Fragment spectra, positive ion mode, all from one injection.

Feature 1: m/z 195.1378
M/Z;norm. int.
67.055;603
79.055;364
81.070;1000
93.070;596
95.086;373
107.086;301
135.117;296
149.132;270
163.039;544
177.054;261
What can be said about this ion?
The ion is C12H19O2+. Energy setting: 27.5.
Annotated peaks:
- 67.055 C5H7+
- 79.055 C6H7+
- 81.070 C6H9+
- 93.070 C7H9+
- 95.086 C7H11+
- 107.086 C8H11+ loss of C4H8O2
- 135.117 C10H15+ loss of C2H4O2
- 149.132 C11H17+ loss of CH2O2

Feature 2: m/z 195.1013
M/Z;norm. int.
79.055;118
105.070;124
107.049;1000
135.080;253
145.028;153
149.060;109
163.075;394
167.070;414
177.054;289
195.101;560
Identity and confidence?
The ion is C11H15O3+. Energy setting: 27.5.
Annotated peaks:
- 79.055 C6H7+
- 105.070 C8H9+ loss of C3H6O3
- 107.049 C7H7O+ loss of C4H8O2
- 135.080 C9H11O+ loss of C2H4O2
- 149.060 C9H9O2+ loss of C2H6O
- 163.075 C10H11O2+ loss of CH4O
- 167.070 C9H11O3+ loss of C2H4
- 195.101 precursor
Structure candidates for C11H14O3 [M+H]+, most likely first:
- 2,6-Dimethoxy-4-(1-propenyl)phenol, CC=Cc1cc(OC)c(O)c(OC)c1: 15%
- other: 85%

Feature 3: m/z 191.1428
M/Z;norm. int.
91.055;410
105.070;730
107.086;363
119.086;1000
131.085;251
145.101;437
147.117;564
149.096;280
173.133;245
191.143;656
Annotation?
The ion is C13H19O+. Energy setting: 27.5.
Annotated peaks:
- 91.055 C7H7+
- 105.070 C8H9+ loss of C5H10O
- 107.086 C8H11+ loss of C5H8O
- 119.086 C9H11+ loss of C4H8O
- 131.085 C10H11+ loss of C3H8O
- 145.101 C11H13+ loss of C2H6O
- 147.117 C11H15+ loss of C2H4O
- 149.096 C10H13O+ loss of C3H6
- 173.133 C13H17+ loss of H2O
- 191.143 precursor

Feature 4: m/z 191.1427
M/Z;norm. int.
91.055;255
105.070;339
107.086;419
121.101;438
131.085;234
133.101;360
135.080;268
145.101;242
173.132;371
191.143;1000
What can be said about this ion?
The ion is C13H19O+. Energy setting: 27.5.
Annotated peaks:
- 91.055 C7H7+
- 105.070 C8H9+ loss of C5H10O
- 107.086 C8H11+ loss of C5H8O
- 121.101 C9H13+ loss of C4H6O
- 131.085 C10H11+ loss of C3H8O
- 133.101 C10H13+ loss of C3H6O
- 135.080 C9H11O+ loss of C4H8
- 145.101 C11H13+ loss of C2H6O
- 173.132 C13H17+ loss of H2O
- 191.143 precursor

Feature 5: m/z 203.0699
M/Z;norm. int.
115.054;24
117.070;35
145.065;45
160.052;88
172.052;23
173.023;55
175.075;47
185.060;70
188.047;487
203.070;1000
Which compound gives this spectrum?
The ion is C12H11O3+. Energy setting: 27.5.
Annotated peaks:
- 115.054 C9H7+ loss of C3H4O3
- 117.070 C9H9+ loss of C3H2O3
- 145.065 C10H9O+ loss of C2H2O2
- 160.052 C10H8O2+•
- 175.075 C11H11O2+ loss of CO
- 185.060 C12H9O2+ loss of H2O
- 188.047 C11H8O3+•
- 203.070 precursor

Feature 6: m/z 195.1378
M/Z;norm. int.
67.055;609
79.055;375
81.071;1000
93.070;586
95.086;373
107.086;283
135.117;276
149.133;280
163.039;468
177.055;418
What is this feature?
The ion is C12H19O2+. Energy setting: 27.5.
Annotated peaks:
- 67.055 C5H7+
- 79.055 C6H7+
- 81.071 C6H9+
- 93.070 C7H9+
- 95.086 C7H11+
- 107.086 C8H11+ loss of C4H8O2
- 135.117 C10H15+ loss of C2H4O2
- 149.133 C11H17+ loss of CH2O2

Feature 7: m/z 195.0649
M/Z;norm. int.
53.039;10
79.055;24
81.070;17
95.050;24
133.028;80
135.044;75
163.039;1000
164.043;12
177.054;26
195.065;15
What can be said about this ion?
The ion is C10H11O4+. Energy setting: 27.5.
Annotated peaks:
- 133.028 C8H5O2+ loss of C2H6O2
- 135.044 C8H7O2+ loss of C2H4O2
- 163.039 C9H7O3+ loss of CH4O
- 195.065 precursor

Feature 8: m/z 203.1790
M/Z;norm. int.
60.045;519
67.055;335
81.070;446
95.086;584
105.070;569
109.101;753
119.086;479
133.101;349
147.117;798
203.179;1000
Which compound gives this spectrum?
The ion is C15H23+. Energy setting: 27.5.
Annotated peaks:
- 67.055 C5H7+
- 81.070 C6H9+
- 95.086 C7H11+
- 105.070 C8H9+ loss of C7H14
- 109.101 C8H13+ loss of C7H10
- 119.086 C9H11+ loss of C6H12
- 133.101 C10H13+ loss of C5H10
- 147.117 C11H15+ loss of C4H8
- 203.179 precursor

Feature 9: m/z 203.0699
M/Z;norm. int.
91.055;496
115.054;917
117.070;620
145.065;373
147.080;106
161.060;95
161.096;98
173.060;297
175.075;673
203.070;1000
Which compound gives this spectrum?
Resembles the [M+H-H2O]+ spectrum of 4,8-dihydroxy-7-(hydroxymethyl)-6-methoxy-3,4-dihydro-2H-naphthalen-1-one (COc1cc2c(c(O)c1CO)C(=O)CCC2O, m/z 221.0808); the precursor differs by -H2O. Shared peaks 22, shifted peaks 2. That gives C12H11O3+. The formula is firmer than the structure. Energy setting: 27.5.
Annotated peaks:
- 91.055 C7H7+
- 115.054 C9H7+ loss of C3H4O3
- 117.070 C9H9+ loss of C3H2O3
- 145.065 C10H9O+ loss of C2H2O2
- 147.080 C10H11O+ loss of C2O2
- 161.060 C10H9O2+ loss of C2H2O
- 173.060 C11H9O2+ loss of CH2O
- 175.075 C11H11O2+ loss of CO
- 203.070 precursor

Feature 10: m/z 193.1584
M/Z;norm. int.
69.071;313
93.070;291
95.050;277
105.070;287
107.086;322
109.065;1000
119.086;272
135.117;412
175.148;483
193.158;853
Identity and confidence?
The ion is C13H21O+. Energy setting: 27.5.
Annotated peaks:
- 69.071 C5H9+
- 93.070 C7H9+
- 95.050 C6H7O+ loss of C7H14
- 105.070 C8H9+ loss of C5H12O
- 107.086 C8H11+ loss of C5H10O
- 109.065 C7H9O+ loss of C6H12
- 119.086 C9H11+ loss of C4H10O
- 135.117 C10H15+ loss of C3H6O
- 175.148 C13H19+ loss of H2O
- 193.158 precursor
Structure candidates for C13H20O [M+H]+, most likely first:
- Ionone, CC(=O)C=CC1C(C)=CCCC1(C)C: 39%
- pseudoionone, CC(=O)C=CC=C(C)CCC=C(C)C: 10%
- 7-methyl-4-propan-2-yl-1,3,3a,4,5,7a-hexahydroinden-2-one, CC1=CCC(C(C)C)C2CC(=O)CC12: 4%
- other: 47%

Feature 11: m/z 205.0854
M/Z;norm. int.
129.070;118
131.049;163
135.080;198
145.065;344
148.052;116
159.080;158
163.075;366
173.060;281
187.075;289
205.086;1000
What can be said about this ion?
The ion is C12H13O3+. Energy setting: 27.5.
Annotated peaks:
- 129.070 C10H9+ loss of C2H4O3
- 131.049 C9H7O+ loss of C3H6O2
- 135.080 C9H11O+ loss of C3H2O2
- 145.065 C10H9O+ loss of C2H4O2
- 148.052 C9H8O2+•
- 159.080 C11H11O+ loss of CH2O2
- 163.075 C10H11O2+ loss of C2H2O
- 173.060 C11H9O2+ loss of CH4O
- 187.075 C12H11O2+ loss of H2O
- 205.086 precursor

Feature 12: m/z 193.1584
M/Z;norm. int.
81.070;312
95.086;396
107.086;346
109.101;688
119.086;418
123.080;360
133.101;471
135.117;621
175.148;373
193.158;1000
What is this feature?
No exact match. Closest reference: 12-Hydroxy lauric acid, O=C(O)CCCCCCCCCCCO ([M+H-2H2O]+ 181.1587), shifted by +12.0000 (+C). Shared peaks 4, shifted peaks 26. Ion formula C13H21O+. The scaffold is a hypothesis. Energy setting: 27.5.
Annotated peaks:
- 81.070 C6H9+
- 95.086 C7H11+ loss of C6H10O
- 107.086 C8H11+ loss of C5H10O
- 109.101 C8H13+ loss of C5H8O
- 119.086 C9H11+ loss of C4H10O
- 123.080 C8H11O+ loss of C5H10
- 133.101 C10H13+ loss of C3H8O
- 135.117 C10H15+ loss of C3H6O
- 175.148 C13H19+ loss of H2O
- 193.158 precursor

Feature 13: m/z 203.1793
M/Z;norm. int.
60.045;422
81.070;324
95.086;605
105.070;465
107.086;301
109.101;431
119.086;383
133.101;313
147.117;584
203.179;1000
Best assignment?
The ion is C15H23+. Energy setting: 27.5.
Annotated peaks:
- 81.070 C6H9+
- 95.086 C7H11+
- 105.070 C8H9+ loss of C7H14
- 107.086 C8H11+ loss of C7H12
- 109.101 C8H13+ loss of C7H10
- 119.086 C9H11+ loss of C6H12
- 133.101 C10H13+ loss of C5H10
- 147.117 C11H15+ loss of C4H8
- 203.179 precursor

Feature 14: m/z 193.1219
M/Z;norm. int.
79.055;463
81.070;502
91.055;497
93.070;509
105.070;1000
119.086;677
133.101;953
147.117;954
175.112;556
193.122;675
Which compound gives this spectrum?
The ion is C12H17O2+. Energy setting: 27.5.
Annotated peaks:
- 79.055 C6H7+
- 81.070 C6H9+
- 91.055 C7H7+
- 93.070 C7H9+
- 105.070 C8H9+ loss of C4H8O2
- 119.086 C9H11+ loss of C3H6O2
- 133.101 C10H13+ loss of C2H4O2
- 147.117 C11H15+ loss of CH2O2
- 175.112 C12H15O+ loss of H2O
- 193.122 precursor

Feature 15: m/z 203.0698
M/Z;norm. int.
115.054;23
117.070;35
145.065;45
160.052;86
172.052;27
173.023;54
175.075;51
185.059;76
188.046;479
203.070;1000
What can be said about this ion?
The ion is C12H11O3+. Energy setting: 27.5.
Annotated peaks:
- 115.054 C9H7+ loss of C3H4O3
- 117.070 C9H9+ loss of C3H2O3
- 145.065 C10H9O+ loss of C2H2O2
- 160.052 C10H8O2+•
- 175.075 C11H11O2+ loss of CO
- 185.059 C12H9O2+ loss of H2O
- 188.046 C11H8O3+•
- 203.070 precursor

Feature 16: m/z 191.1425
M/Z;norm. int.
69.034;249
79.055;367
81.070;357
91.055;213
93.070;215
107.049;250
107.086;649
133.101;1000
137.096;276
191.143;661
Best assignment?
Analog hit: Dihydrojasmonic Acid | CCCCCC1C(=O)CCC1CC(=O)O | [M+H-2H2O]+ | delta +14.0157 | +CH2. 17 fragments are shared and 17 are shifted. Ion formula C13H19O+. Likely change: one more CH2 (methylated form or homolog). The scaffold is a hypothesis. Energy setting: 27.5.
Annotated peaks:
- 69.034 C4H5O+
- 79.055 C6H7+
- 81.070 C6H9+
- 91.055 C7H7+
- 93.070 C7H9+ loss of C6H10O
- 107.049 C7H7O+ loss of C6H12
- 107.086 C8H11+ loss of C5H8O
- 133.101 C10H13+ loss of C3H6O
- 137.096 C9H13O+ loss of C4H6
- 191.143 precursor

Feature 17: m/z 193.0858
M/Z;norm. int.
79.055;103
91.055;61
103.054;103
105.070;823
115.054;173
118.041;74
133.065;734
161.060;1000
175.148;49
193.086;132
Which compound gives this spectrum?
The ion is C11H13O3+. Energy setting: 27.5.
Annotated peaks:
- 79.055 C6H7+
- 91.055 C7H7+
- 103.054 C8H7+ loss of C3H6O3
- 105.070 C8H9+ loss of C3H4O3
- 115.054 C9H7+ loss of C2H6O3
- 133.065 C9H9O+ loss of C2H4O2
- 161.060 C10H9O2+ loss of CH4O
- 193.086 precursor

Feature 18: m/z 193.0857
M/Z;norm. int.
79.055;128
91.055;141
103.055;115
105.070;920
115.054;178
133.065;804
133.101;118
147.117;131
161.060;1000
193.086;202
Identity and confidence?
The ion is C11H13O3+. Energy setting: 27.5.
Annotated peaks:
- 79.055 C6H7+
- 91.055 C7H7+
- 103.055 C8H7+ loss of C3H6O3
- 105.070 C8H9+ loss of C3H4O3
- 115.054 C9H7+ loss of C2H6O3
- 133.065 C9H9O+ loss of C2H4O2
- 161.060 C10H9O2+ loss of CH4O
- 193.086 precursor

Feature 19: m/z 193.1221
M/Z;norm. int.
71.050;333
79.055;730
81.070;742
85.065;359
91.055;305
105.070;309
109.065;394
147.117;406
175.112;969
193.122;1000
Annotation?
The ion is C12H17O2+. Energy setting: 27.5.
Annotated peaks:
- 71.050 C4H7O+
- 79.055 C6H7+
- 81.070 C6H9+
- 85.065 C5H9O+
- 91.055 C7H7+
- 105.070 C8H9+ loss of C4H8O2
- 109.065 C7H9O+ loss of C5H8O
- 147.117 C11H15+ loss of CH2O2
- 175.112 C12H15O+ loss of H2O
- 193.122 precursor

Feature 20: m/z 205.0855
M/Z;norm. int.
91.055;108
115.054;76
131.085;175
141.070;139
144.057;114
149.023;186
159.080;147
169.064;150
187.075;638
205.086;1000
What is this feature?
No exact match. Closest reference: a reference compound, CCC=Cc1oc(O)c2c1CCC=C2 ([M+H]+ 191.1067), shifted by +13.9793 (+O -H2). (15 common, 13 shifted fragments) Ion C12H13O3+, neutral C12H12O3. The link is tentative. Energy setting: 27.5.
Annotated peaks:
- 91.055 C7H7+
- 115.054 C9H7+ loss of C3H6O3
- 131.085 C10H11+ loss of C2H2O3
- 144.057 C10H8O+•
- 149.023 C8H5O3+ loss of C4H8
- 159.080 C11H11O+ loss of CH2O2
- 169.064 C12H9O+ loss of 2 H2O
- 187.075 C12H11O2+ loss of H2O
- 205.086 precursor

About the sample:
Study organism: Coriandrum sativum
Mass spectrometer: Q Exactive
Title: Reference metabolome of Coriandrum sativum, several tissues, redundant spectra removed
